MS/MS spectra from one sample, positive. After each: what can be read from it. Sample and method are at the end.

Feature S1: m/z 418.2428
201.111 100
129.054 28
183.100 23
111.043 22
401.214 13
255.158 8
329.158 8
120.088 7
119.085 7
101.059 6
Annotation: Ion formula C20H36NO8+; adduct and structure open. (p = 1.00). Retention 38 s.
Assigned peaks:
  101.059 = C5H9O2+
  111.043 = C6H7O2+
  119.085 = C9H11+
  129.054 = C6H9O3+
  183.100 = C10H15O3+
  201.111 = C10H17O4+
  255.158 = C14H23O4+
  329.158 = C16H25O7+ (C4H11NO lost)
  401.214 = C20H33O8+ (NH3 lost)

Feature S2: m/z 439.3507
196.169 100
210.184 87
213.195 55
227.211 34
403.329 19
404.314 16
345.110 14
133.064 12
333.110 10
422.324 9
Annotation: Ion formula C25H47N2O4+; adduct and structure open. (p = 0.94). Retention 576 s.
Assigned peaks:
  133.064 = C9H9O+
  196.169 = C12H22NO+
  210.184 = C13H24NO+
  213.195 = C12H25N2O+
  227.211 = C13H27N2O+
  403.329 = C25H43N2O2+ (2 H2O lost)
  404.314 = C25H42NO3+ (H2O + NH3 lost)
  422.324 = C25H44NO4+ (NH3 lost)

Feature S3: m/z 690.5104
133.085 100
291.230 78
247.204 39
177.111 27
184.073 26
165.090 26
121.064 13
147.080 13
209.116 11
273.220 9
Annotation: C37H72NO10+; most likely C37H68O10 as [M+NH4]+. No structure assigned. Likely class: Phenol ethers. (p = 0.98). Retention 1125 s.
Assigned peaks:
  121.064 = C8H9O+
  147.080 = C10H11O+
  165.090 = C10H13O2+
  184.073 = C9H12O4+•
  209.116 = C12H17O3+
  247.204 = C17H27O+
  273.220 = C19H29O+
  291.230 = C19H31O2+
Ranked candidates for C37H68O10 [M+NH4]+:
  CCCCCCCCCc1ccc(OCCOCCOCCOCCOCCOCCOCCOCCOCCOCCCC)cc1 0.13
  CCCCCCCCCc1ccc(OCCOCCOCCOCCOCCOCCOCCOCCOCCOC(C)(C)C)cc1 (in silico) 0.07
  something else 0.80

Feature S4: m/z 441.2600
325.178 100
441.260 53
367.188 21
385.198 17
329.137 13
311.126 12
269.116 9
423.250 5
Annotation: Ion formula C27H37O5+; adduct and structure open. (p = 0.98). Retention 1231 s.
Assigned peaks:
  269.116 = C17H17O3+
  311.126 = C19H19O4+
  325.178 = C21H25O3+
  329.137 = C19H21O5+
  367.188 = C23H27O4+ (C4H10O lost)
  385.198 = C23H29O5+ (C4H8 lost)
  423.250 = C27H35O4+ (H2O lost)
  441.260 = C27H37O5+ precursor

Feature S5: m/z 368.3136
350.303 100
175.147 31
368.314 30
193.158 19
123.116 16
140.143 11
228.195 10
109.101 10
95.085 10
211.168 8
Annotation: Ion formula C22H42NO3+; adduct and structure open. (p = 0.98). Retention 1370 s.
Assigned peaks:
  95.085 = C7H11+
  109.101 = C8H13+
  123.116 = C9H15+
  140.143 = C9H18N+
  175.147 = C13H19+
  193.158 = C13H21O+
  211.168 = C13H23O2+
  228.195 = C13H26NO2+
  350.303 = C22H40NO2+ (H2O lost)
  368.314 = C22H42NO3+ precursor

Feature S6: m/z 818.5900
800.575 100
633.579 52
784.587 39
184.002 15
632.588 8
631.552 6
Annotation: phosphatidylserine; PS 38:1; C44H84NO10P; [M+H]+. Retention 1733 s.
Assigned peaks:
  633.579 = C41H77O4+
  800.575 = C44H83NO9P+ (H2O lost)

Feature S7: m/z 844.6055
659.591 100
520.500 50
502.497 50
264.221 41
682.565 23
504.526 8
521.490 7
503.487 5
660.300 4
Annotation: PS 40:2, C46H86NO10P, [M+H]+; phosphatidylserine by its class-specific fragments. Retention 2177 s.
Assigned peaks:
  502.497 = C34H64NO+
  521.490 = C34H65O3+
  659.591 = C43H79O4+

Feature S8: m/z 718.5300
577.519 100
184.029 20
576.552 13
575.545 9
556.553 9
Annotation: PE 34:1, C39H76NO8P, [M+H]+; phosphatidylethanolamine by its class-specific fragments. Retention 2374 s.

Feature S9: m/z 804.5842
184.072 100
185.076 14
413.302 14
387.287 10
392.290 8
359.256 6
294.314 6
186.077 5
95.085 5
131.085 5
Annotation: Ion formula C47H83NO7P+; adduct and structure open. (p = 0.98). Retention 3053 s.
Assigned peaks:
  95.085 = C7H11+
  131.085 = C10H11+
  184.072 = C5H15NO4P+
  294.314 = C20H40N+
  359.256 = C23H35O3+
  387.287 = C25H39O3+
  392.290 = C20H43NO4P+

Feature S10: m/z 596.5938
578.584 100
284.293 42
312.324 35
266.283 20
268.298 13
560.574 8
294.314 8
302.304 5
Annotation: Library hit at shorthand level: Cer 38:0;O2 | C38H77NO3 | [M+H]+. Retention 3379 s.
Assigned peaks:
  266.283 = C18H36N+
  268.298 = C18H38N+
  284.293 = C18H38NO+
  294.314 = C20H40N+
  302.304 = C18H40NO2+
  312.324 = C20H42NO+
  560.574 = C38H74NO+ (2 H2O lost)
  578.584 = C38H76NO2+ (H2O lost)

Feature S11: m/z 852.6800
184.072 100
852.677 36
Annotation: Lipid: PC O-42:4 (C50H94NO7P, [M+H]+). Retention 3429 s.
Assigned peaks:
  184.072 = C5H15NO4P+
  852.677 = C50H95NO7P+ precursor

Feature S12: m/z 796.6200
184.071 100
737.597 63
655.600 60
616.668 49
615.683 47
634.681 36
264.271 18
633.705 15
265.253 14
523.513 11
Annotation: Level 4: C46H87NO7P+. Retention 3531 s.
Assigned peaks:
  184.071 = C9H12O4+•
  655.600 = C44H79O3+

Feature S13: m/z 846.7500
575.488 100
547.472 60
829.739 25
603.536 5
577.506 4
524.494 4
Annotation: Ion formula C53H100NO6+; adduct and structure open. Likely class: Glycerolipids. (p = 0.93). Retention 3954 s.
Assigned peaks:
  575.488 = C36H65NO4+•

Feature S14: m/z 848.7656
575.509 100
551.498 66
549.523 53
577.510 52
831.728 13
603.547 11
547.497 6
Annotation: Ion formula C53H102NO6+; adduct and structure open. Likely class: Glycerolipids. (p = 0.97). Retention 4095 s.
Assigned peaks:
  549.523 = C36H69O3+

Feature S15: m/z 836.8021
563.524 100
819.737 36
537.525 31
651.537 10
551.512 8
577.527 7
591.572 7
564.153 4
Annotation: Ion formula C53H106NO5+; adduct and structure open. (p = 0.97). Retention 4268 s.

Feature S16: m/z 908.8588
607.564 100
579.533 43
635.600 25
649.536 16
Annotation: triacylglycerol; TG 54:0; C57H110O6; [M+NH4]+. Sum composition; the individual chains are not resolved. Retention 4488 s.
Assigned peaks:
  579.533 = C37H71O4+
  607.564 = C39H75O4+

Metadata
Organism or sample type: Homo sapiens
Acquired on: LTQ Orbitrap Velos
Study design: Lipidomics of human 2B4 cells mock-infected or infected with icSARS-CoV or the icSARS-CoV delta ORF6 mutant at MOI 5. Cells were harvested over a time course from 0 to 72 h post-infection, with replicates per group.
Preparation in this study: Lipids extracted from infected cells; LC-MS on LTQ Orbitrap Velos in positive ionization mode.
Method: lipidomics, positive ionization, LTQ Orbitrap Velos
Strain: 2B4
Material: cells
Time: 72 h post-infection
Dose: MOI 5
Treatment: icSARS-CoV infection
Title: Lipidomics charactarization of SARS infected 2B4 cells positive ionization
Tags: proteomics
Accession: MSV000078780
